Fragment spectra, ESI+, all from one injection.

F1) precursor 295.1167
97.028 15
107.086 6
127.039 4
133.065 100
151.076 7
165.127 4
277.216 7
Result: Ion formula C15H19O6+; adduct and structure open. (p = 1.00). RT = 5.6 min.
Peaks: 97.028 = C5H5O2+ (C10H14O4 lost); 107.086 = C8H11+ (C7H8O6 lost); 127.039 = C6H7O3+ (C9H12O3 lost); 133.065 = C9H9O+ (C6H10O5 lost); 151.076 = C9H11O2+ (C6H8O4 lost); 165.127 = C11H17O+ (C4H2O5 lost)

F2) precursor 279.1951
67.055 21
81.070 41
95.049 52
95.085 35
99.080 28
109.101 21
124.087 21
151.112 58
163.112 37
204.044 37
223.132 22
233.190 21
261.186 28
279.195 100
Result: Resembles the [M+H-H2O]+ spectrum of FA 18:3;O2 (m/z 293.2111); the precursor differs by -CH2. Ion formula C17H27O3+. The formula is firmer than the structure. RT = 5.0 min.
Peaks: 67.055 = C5H7+; 81.070 = C6H9+ (C11H18O3 lost); 95.049 = C6H7O+ (C11H20O2 lost); 95.085 = C7H11+ (C10H16O3 lost); 99.080 = C6H11O+ (C11H16O2 lost); 109.101 = C8H13+ (C9H14O3 lost); 151.112 = C10H15O+ (C7H12O2 lost); 163.112 = C11H15O+ (C6H12O2 lost); 223.132 = C13H19O3+ (C4H8 lost); 261.186 = C17H25O2+ (H2O lost); 279.195 = precursor

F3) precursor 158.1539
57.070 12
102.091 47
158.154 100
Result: Likely formula C9H19NO ([M+H]+, ion C9H20NO+). (p = 0.98). RT = 4.6 min.
Peaks: 57.070 = C4H9+ (C5H11NO lost); 102.091 = C5H12NO+ (C4H8 lost); 158.154 = precursor

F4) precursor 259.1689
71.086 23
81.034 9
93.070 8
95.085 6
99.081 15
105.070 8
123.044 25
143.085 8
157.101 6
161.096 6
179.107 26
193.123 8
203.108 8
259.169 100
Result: Ion formula C17H23O2+; adduct and structure open. (p = 0.98). RT = 5.6 min.
Peaks: 71.086 = C5H11+ (C12H12O2 lost); 81.034 = C5H5O+ (C12H18O lost); 93.070 = C7H9+ (C10H14O2 lost); 95.085 = C7H11+ (C10H12O2 lost); 99.081 = C6H11O+ (C11H12O lost); 105.070 = C8H9+ (C9H14O2 lost); 123.044 = C7H7O2+ (C10H16 lost); 143.085 = C11H11+ (C6H12O2 lost); 157.101 = C12H13+ (C5H10O2 lost); 161.096 = C11H13O+ (C6H10O lost); 179.107 = C11H15O2+ (C6H8 lost); 193.123 = C12H17O2+ (C5H6 lost); 259.169 = precursor

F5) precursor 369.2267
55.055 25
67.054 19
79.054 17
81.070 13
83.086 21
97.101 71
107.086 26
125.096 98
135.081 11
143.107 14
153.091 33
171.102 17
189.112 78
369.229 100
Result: Ion formula C20H33O6+; adduct and structure open. (p = 0.98). RT = 4.4 min.
Peaks: 55.055 = C4H7+; 67.054 = C5H7+; 79.054 = C6H7+; 81.070 = C6H9+; 83.086 = C6H11+; 97.101 = C7H13+; 107.086 = C8H11+; 125.096 = C8H13O+; 135.081 = C9H11O+; 143.107 = C8H15O2+; 153.091 = C9H13O2+; 171.102 = C9H15O3+ (C11H18O3 lost); 189.112 = C9H17O4+ (C11H16O2 lost); 369.229 = precursor

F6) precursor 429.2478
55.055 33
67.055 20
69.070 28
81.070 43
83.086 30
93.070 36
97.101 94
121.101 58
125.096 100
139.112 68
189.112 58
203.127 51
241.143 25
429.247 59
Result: Ion formula C22H37O8+; adduct and structure open. (p = 0.98). RT = 4.8 min.
Peaks: 55.055 = C4H7+; 67.055 = C5H7+; 69.070 = C5H9+; 81.070 = C6H9+; 83.086 = C6H11+; 93.070 = C7H9+; 97.101 = C7H13+; 121.101 = C9H13+; 125.096 = C8H13O+; 139.112 = C9H15O+; 189.112 = C9H17O4+; 203.127 = C10H19O4+; 241.143 = C13H21O4+ (C9H16O4 lost); 429.247 = precursor

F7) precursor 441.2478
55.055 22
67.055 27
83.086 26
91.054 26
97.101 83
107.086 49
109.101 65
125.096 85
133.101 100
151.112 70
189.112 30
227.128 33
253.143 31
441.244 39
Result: Level 4: C23H37O8+. RT = 5.0 min.
Peaks: 55.055 = C4H7+; 67.055 = C5H7+; 83.086 = C6H11+; 91.054 = C7H7+; 97.101 = C7H13+; 107.086 = C8H11+; 109.101 = C8H13+; 125.096 = C8H13O+; 133.101 = C10H13+; 151.112 = C10H15O+; 189.112 = C9H17O4+; 227.128 = C12H19O4+; 253.143 = C14H21O4+ (C9H16O4 lost); 441.244 = precursor

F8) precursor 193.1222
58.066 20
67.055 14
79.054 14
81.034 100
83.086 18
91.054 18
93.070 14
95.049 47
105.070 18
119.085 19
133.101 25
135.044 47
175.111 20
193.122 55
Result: Ion formula C12H17O2+; adduct and structure open. (p = 0.99). RT = 4.7 min.
Peaks: 67.055 = C5H7+ (C7H10O2 lost); 79.054 = C6H7+ (C6H10O2 lost); 81.034 = C5H5O+ (C7H12O lost); 83.086 = C6H11+ (C6H6O2 lost); 91.054 = C7H7+ (C5H10O2 lost); 93.070 = C7H9+ (C5H8O2 lost); 95.049 = C6H7O+ (C6H10O lost); 105.070 = C8H9+ (C4H8O2 lost); 119.085 = C9H11+ (C3H6O2 lost); 133.101 = C10H13+ (C2H4O2 lost); 135.044 = C8H7O2+ (C4H10 lost); 175.111 = C12H15O+ (H2O lost); 193.122 = precursor

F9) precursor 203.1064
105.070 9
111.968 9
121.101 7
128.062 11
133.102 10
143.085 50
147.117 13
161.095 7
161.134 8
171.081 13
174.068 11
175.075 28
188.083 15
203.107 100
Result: Ion formula C13H15O2+; adduct and structure open. (p = 1.00). RT = 5.3 min.
Peaks: 105.070 = C8H9+ (C5H6O2 lost); 121.101 = C9H13+ (C4H2O2 lost); 128.062 = C10H8+•; 133.102 = C10H13+ (C3H2O2 lost); 143.085 = C11H11+ (C2H4O2 lost); 147.117 = C11H15+ (C2O2 lost); 161.095 = C11H13O+ (C2H2O lost); 171.081 = C12H11O+ (CH4O lost); 174.068 = C11H10O2+•; 175.075 = C11H11O2+ (C2H4 lost); 188.083 = C12H12O2+•; 203.107 = precursor

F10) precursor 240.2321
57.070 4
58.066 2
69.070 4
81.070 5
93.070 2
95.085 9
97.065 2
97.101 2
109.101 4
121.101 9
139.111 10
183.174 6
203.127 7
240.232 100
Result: Ion formula C15H30NO+; adduct and structure open. (p = 0.99). RT = 4.9 min.
Peaks: 57.070 = C4H9+ (C11H21NO lost); 58.066 = C3H8N+ (C12H22O lost); 69.070 = C5H9+ (C10H21NO lost); 81.070 = C6H9+ (C9H21NO lost); 93.070 = C7H9+ (C8H21NO lost); 95.085 = C7H11+ (C8H19NO lost); 97.065 = C6H9O+ (C9H21N lost); 97.101 = C7H13+ (C8H17NO lost); 109.101 = C8H13+ (C7H17NO lost); 121.101 = C9H13+ (C6H17NO lost); 139.111 = C9H15O+ (C6H15N lost); 183.174 = C12H23O+ (C3H7N lost); 240.232 = precursor

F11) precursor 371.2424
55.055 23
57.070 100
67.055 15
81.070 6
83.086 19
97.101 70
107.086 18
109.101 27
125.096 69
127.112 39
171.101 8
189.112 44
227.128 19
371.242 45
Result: Tentative composition C20H35O6+. (p = 0.88). RT = 5.9 min.
Peaks: 55.055 = C4H7+; 57.070 = C4H9+; 67.055 = C5H7+; 81.070 = C6H9+; 83.086 = C6H11+; 97.101 = C7H13+; 107.086 = C8H11+; 109.101 = C8H13+; 125.096 = C8H13O+; 127.112 = C8H15O+; 171.101 = C9H15O3+; 189.112 = C9H17O4+ (C11H18O2 lost); 227.128 = C12H19O4+ (C8H16O2 lost); 371.242 = precursor

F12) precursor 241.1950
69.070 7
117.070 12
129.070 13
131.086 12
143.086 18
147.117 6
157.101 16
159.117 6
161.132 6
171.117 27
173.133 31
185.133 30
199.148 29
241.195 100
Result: Ion formula C18H25+; adduct and structure open. (p = 0.99). RT = 4.4 min.
Peaks: 69.070 = C5H9+ (C13H16 lost); 117.070 = C9H9+ (C9H16 lost); 129.070 = C10H9+ (C8H16 lost); 131.086 = C10H11+ (C8H14 lost); 143.086 = C11H11+ (C7H14 lost); 147.117 = C11H15+ (C7H10 lost); 157.101 = C12H13+ (C6H12 lost); 159.117 = C12H15+ (C6H10 lost); 161.132 = C12H17+ (C6H8 lost); 171.117 = C13H15+ (C5H10 lost); 173.133 = C13H17+ (C5H8 lost); 185.133 = C14H17+ (C4H8 lost); 199.148 = C15H19+ (C3H6 lost); 241.195 = precursor

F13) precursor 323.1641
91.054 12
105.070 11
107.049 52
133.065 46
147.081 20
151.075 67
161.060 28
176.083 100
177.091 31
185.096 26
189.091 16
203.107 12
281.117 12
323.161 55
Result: No confident match or formula. RT = 5.6 min

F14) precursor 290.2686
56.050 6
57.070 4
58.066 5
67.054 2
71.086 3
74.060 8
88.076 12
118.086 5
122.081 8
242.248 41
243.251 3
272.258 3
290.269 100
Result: Ion formula C16H36NO3+; adduct and structure open. Class: Organonitrogen compounds. (p = 0.99). RT = 5.1 min.
Peaks: 56.050 = C3H6N+; 57.070 = C4H9+; 58.066 = C3H8N+; 67.054 = C5H7+; 71.086 = C5H11+; 74.060 = C3H8NO+; 88.076 = C4H10NO+; 118.086 = C5H12NO2+ (C11H24O lost); 122.081 = C4H12NO3+ (C12H24 lost); 242.248 = C15H32NO+ (CH4O2 lost); 272.258 = C16H34NO2+ (H2O lost); 290.269 = precursor

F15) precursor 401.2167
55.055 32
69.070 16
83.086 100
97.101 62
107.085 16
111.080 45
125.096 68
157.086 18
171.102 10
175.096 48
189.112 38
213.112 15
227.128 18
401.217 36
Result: Tentative composition C20H33O8+. (p = 0.70). RT = 4.4 min.
Peaks: 55.055 = C4H7+; 69.070 = C5H9+; 83.086 = C6H11+; 97.101 = C7H13+; 107.085 = C8H11+; 111.080 = C7H11O+; 125.096 = C8H13O+; 157.086 = C8H13O3+; 171.102 = C9H15O3+; 175.096 = C8H15O4+; 189.112 = C9H17O4+; 213.112 = C11H17O4+ (C9H16O4 lost); 227.128 = C12H19O4+ (C8H14O4 lost); 401.217 = precursor

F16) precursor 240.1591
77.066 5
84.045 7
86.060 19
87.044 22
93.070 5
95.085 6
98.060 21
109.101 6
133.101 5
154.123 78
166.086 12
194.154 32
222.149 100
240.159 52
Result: Likely formula C13H21NO3 ([M+H]+, ion C13H22NO3+). (p = 0.79). RT = 4.5 min.
Peaks: 84.045 = C4H6NO+ (C9H16O2 lost); 86.060 = C4H8NO+ (C9H14O2 lost); 87.044 = C4H7O2+ (C9H15NO lost); 93.070 = C7H9+ (C6H13NO3 lost); 95.085 = C7H11+ (C6H11NO3 lost); 98.060 = C5H8NO+ (C8H14O2 lost); 109.101 = C8H13+ (C5H9NO3 lost); 133.101 = C10H13+ (C3H9NO3 lost); 154.123 = C9H16NO+ (C4H6O2 lost); 166.086 = C9H12NO2+ (C4H10O lost); 194.154 = C12H20NO+ (CH2O2 lost); 222.149 = C13H20NO2+ (H2O lost); 240.159 = precursor

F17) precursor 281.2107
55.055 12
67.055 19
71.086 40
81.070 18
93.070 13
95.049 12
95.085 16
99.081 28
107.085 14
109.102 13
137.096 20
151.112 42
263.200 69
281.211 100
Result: Level 3: related to FA 18:3;O, with -CH2 (-14.0157 Da). So [M+H]+ of C17H28O3. Likely change: one CH2 fewer (demethylated form or lower homolog). Treat the relationship as a lead only. RT = 5.6 min.
Peaks: 55.055 = C4H7+; 67.055 = C5H7+; 71.086 = C5H11+; 81.070 = C6H9+; 93.070 = C7H9+ (C10H20O3 lost); 95.049 = C6H7O+ (C11H22O2 lost); 95.085 = C7H11+ (C10H18O3 lost); 99.081 = C6H11O+ (C11H18O2 lost); 107.085 = C8H11+ (C9H18O3 lost); 109.102 = C8H13+ (C9H16O3 lost); 137.096 = C9H13O+ (C8H16O2 lost); 151.112 = C10H15O+ (C7H14O2 lost); 263.200 = C17H27O2+ (H2O lost); 281.211 = precursor

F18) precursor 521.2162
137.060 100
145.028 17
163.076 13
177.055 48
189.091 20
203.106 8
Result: Likely formula C30H32O8 ([M+H]+, ion C30H33O8+). (p = 0.90). RT = 5.6 min.
Peaks: 137.060 = C8H9O2+; 145.028 = C9H5O2+; 163.076 = C10H11O2+; 177.055 = C10H9O3+; 189.091 = C12H13O2+; 203.106 = C13H15O2+

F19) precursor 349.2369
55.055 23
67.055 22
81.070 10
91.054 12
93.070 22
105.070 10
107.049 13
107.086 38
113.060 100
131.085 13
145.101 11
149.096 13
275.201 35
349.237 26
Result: Ion formula C21H33O4+; adduct and structure open. (p = 1.00). RT = 4.9 min.
Peaks: 55.055 = C4H7+; 67.055 = C5H7+; 81.070 = C6H9+; 91.054 = C7H7+; 93.070 = C7H9+; 105.070 = C8H9+; 107.049 = C7H7O+; 107.086 = C8H11+; 113.060 = C6H9O2+; 131.085 = C10H11+; 145.101 = C11H13+; 149.096 = C10H13O+; 275.201 = C18H27O2+ (C3H6O2 lost); 349.237 = precursor

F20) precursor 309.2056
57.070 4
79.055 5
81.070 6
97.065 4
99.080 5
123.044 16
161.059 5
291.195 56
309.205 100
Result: Ion formula C18H29O4+; adduct and structure open. (p = 0.98). RT = 5.5 min.
Chance of each structure for C18H28O4 [M+H]+: 2,4-dihydroxy-6-undecylbenzoic acid, CCCCCCCCCCCc1cc(O)cc(O)c1C(=O)O 32%; 6-heptyl-3-hexanoyl-4-hydroxypyran-2-one, CCCCCCCc1cc(O)c(C(=O)CCCCC)c(=O)o1 4%; none of these 64%
Peaks: 57.070 = C4H9+; 79.055 = C6H7+; 81.070 = C6H9+; 97.065 = C6H9O+; 99.080 = C6H11O+; 123.044 = C7H7O2+ (C11H22O2 lost); 161.059 = C10H9O2+ (C8H20O2 lost); 291.195 = C18H27O3+ (H2O lost); 309.205 = precursor

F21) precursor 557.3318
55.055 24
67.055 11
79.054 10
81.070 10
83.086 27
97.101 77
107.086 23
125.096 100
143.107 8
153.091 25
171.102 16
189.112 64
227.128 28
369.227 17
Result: Ion formula C29H49O10+; adduct and structure open. (p = 0.91). RT = 5.5 min.
Peaks: 55.055 = C4H7+; 67.055 = C5H7+; 79.054 = C6H7+; 81.070 = C6H9+; 83.086 = C6H11+; 97.101 = C7H13+; 107.086 = C8H11+; 125.096 = C8H13O+; 143.107 = C8H15O2+; 153.091 = C9H13O2+; 171.102 = C9H15O3+; 189.112 = C9H17O4+; 227.128 = C12H19O4+; 369.227 = C20H33O6+ (C9H16O4 lost)

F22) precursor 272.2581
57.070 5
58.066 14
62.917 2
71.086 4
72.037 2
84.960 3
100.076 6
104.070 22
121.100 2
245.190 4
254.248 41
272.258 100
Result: Likely formula C16H33NO2 ([M+H]+, ion C16H34NO2+). (p = 0.84). RT = 5.1 min.
Chance of each structure for C16H33NO2 [M+H]+: 2-(Dodecyldimethylammonio)acetate, CCCCCCCCCCCC[N+](C)(C)CC(=O)[O-] 45%; 4-dodecyl-4-oxidomorpholin-4-ium, CCCCCCCCCCCC[N+]1([O-])CCOCC1 6%; none of these 49%
Peaks: 57.070 = C4H9+; 58.066 = C3H8N+; 71.086 = C5H11+; 100.076 = C5H10NO+ (C11H24O lost); 104.070 = C4H10NO2+ (C12H24 lost); 254.248 = C16H32NO+ (H2O lost); 272.258 = precursor

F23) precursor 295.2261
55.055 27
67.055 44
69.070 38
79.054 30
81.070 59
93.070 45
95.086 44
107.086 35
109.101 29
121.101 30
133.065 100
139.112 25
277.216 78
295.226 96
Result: Ion formula C18H31O3+; adduct and structure open. (p = 1.00). RT = 5.6 min.
Peaks: 55.055 = C4H7+; 67.055 = C5H7+; 69.070 = C5H9+; 79.054 = C6H7+; 81.070 = C6H9+; 93.070 = C7H9+; 95.086 = C7H11+; 107.086 = C8H11+ (C10H20O3 lost); 109.101 = C8H13+ (C10H18O3 lost); 121.101 = C9H13+ (C9H18O3 lost); 133.065 = C9H9O+ (C9H22O2 lost); 139.112 = C9H15O+ (C9H16O2 lost); 277.216 = C18H29O2+ (H2O lost); 295.226 = precursor

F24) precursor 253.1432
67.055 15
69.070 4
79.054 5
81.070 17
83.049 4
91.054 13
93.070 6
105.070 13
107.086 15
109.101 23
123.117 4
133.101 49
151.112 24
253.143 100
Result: Ion formula C14H21O4+; adduct and structure open. (p = 0.99). RT = 5.0 min.
Peaks: 67.055 = C5H7+ (C9H14O4 lost); 69.070 = C5H9+ (C9H12O4 lost); 79.054 = C6H7+ (C8H14O4 lost); 81.070 = C6H9+ (C8H12O4 lost); 83.049 = C5H7O+ (C9H14O3 lost); 91.054 = C7H7+ (C7H14O4 lost); 93.070 = C7H9+ (C7H12O4 lost); 105.070 = C8H9+ (C6H12O4 lost); 107.086 = C8H11+ (C6H10O4 lost); 109.101 = C8H13+ (C6H8O4 lost); 123.117 = C9H15+ (C5H6O4 lost); 133.101 = C10H13+ (C4H8O4 lost); 151.112 = C10H15O+ (C4H6O3 lost); 253.143 = precursor

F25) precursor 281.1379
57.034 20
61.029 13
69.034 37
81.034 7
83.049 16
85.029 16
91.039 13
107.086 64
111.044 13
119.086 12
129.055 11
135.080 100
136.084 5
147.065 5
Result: Ion formula C15H21O5+; adduct and structure open. (p = 1.00). RT = 5.5 min.
Chance of each structure for C15H22O6 [M+H-H2O]+: Cc1ccc(C2OC(CO)C(O)C(C(O)CO)O2)cc1C 27%; Cc1ccc(C2OCC(O)C(C(O)C(O)CO)O2)cc1C 9%; Cc1ccc(C2OCC(O)C(C(O)C(O)CO)O2)c(C)c1 7%; none of these 57%
Peaks: 57.034 = C3H5O+; 61.029 = C2H5O2+; 69.034 = C4H5O+; 81.034 = C5H5O+; 83.049 = C5H7O+ (C10H14O4 lost); 85.029 = C4H5O2+ (C11H16O3 lost); 91.039 = C3H7O3+ (C12H14O2 lost); 107.086 = C8H11+ (C7H10O5 lost); 111.044 = C6H7O2+ (C9H14O3 lost); 119.086 = C9H11+ (C6H10O5 lost); 129.055 = C6H9O3+ (C9H12O2 lost); 135.080 = C9H11O+ (C6H10O4 lost); 147.065 = C6H11O4+ (C9H10O lost)

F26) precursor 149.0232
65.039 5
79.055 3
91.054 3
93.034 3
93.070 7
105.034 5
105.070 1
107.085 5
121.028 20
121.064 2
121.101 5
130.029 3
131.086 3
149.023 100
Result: Ion formula C8H5O3+; adduct and structure open. (p = 1.00). RT = 5.0 min.
Peaks: 65.039 = C5H5+ (C3O3 lost); 93.034 = C6H5O+ (C2O2 lost); 105.034 = C7H5O+ (CO2 lost); 121.028 = C7H5O2+ (CO lost); 149.023 = precursor

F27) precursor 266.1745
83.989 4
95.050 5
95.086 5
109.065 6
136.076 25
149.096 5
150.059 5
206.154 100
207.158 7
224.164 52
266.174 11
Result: Ion formula C15H24NO3+; adduct and structure open. (p = 0.99). RT = 4.9 min.
Chance of each structure for C15H23NO3 [M+H]+: 7-(2-cyano-5-oxocyclopentyl)heptyl acetate, CC(=O)OCCCCCCCC1C(=O)CCC1C#N 13%; none of these 87%
Peaks: 95.050 = C6H7O+ (C9H17NO2 lost); 95.086 = C7H11+ (C8H13NO3 lost); 109.065 = C7H9O+ (C8H15NO2 lost); 136.076 = C8H10NO+ (C7H14O2 lost); 149.096 = C10H13O+ (C5H11NO2 lost); 206.154 = C13H20NO+ (C2H4O2 lost); 224.164 = C13H22NO2+ (C2H2O lost); 266.174 = precursor

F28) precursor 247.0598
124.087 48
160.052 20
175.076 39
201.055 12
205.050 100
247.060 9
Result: Ion formula C13H11O5+; adduct and structure open. (p = 1.00). RT = 5.7 min.
Peaks: 160.052 = C10H8O2+•; 175.076 = C11H11O2+ (C2O3 lost); 201.055 = C12H9O3+ (CH2O2 lost); 205.050 = C11H9O4+ (C2H2O lost); 247.060 = precursor

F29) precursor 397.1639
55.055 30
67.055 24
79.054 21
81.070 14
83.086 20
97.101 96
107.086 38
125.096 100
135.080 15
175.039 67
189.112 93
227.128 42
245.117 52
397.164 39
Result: Tentative composition C23H25O6+. (p = 0.56). RT = 4.5 min.
Peaks: 55.055 = C4H7+; 67.055 = C5H7+; 79.054 = C6H7+; 81.070 = C6H9+; 83.086 = C6H11+; 97.101 = C7H13+; 107.086 = C8H11+; 125.096 = C8H13O+; 135.080 = C9H11O+; 175.039 = C10H7O3+; 189.112 = C9H17O4+; 227.128 = C12H19O4+ (C11H6O2 lost); 245.117 = C15H17O3+ (C8H8O3 lost); 397.164 = precursor

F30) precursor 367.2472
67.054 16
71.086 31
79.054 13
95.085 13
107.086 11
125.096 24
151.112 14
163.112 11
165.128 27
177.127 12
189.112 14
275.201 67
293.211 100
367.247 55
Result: Ion formula C21H35O5+; adduct and structure open. (p = 0.96). RT = 5.6 min.
Peaks: 67.054 = C5H7+; 71.086 = C5H11+; 79.054 = C6H7+; 95.085 = C7H11+; 107.086 = C8H11+; 125.096 = C8H13O+; 151.112 = C10H15O+; 163.112 = C11H15O+; 165.128 = C11H17O+; 177.127 = C12H17O+ (C9H18O4 lost); 189.112 = C9H17O4+ (C12H18O lost); 275.201 = C18H27O2+ (C3H8O3 lost); 293.211 = C18H29O3+ (C3H6O2 lost); 367.247 = precursor

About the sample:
Source: Homo sapiens
Instrument: Q Exactive
Run details: treatment: sleep restriction/sleep loss; time: visit 2; extract: ethanol-water (9:1); material: stool; method: C18 reverse phase, positive mode, Q Exactive
Project: ONR Primary - Stool
Tags: metabolomics, GNPS, Humans, Sleep
Repository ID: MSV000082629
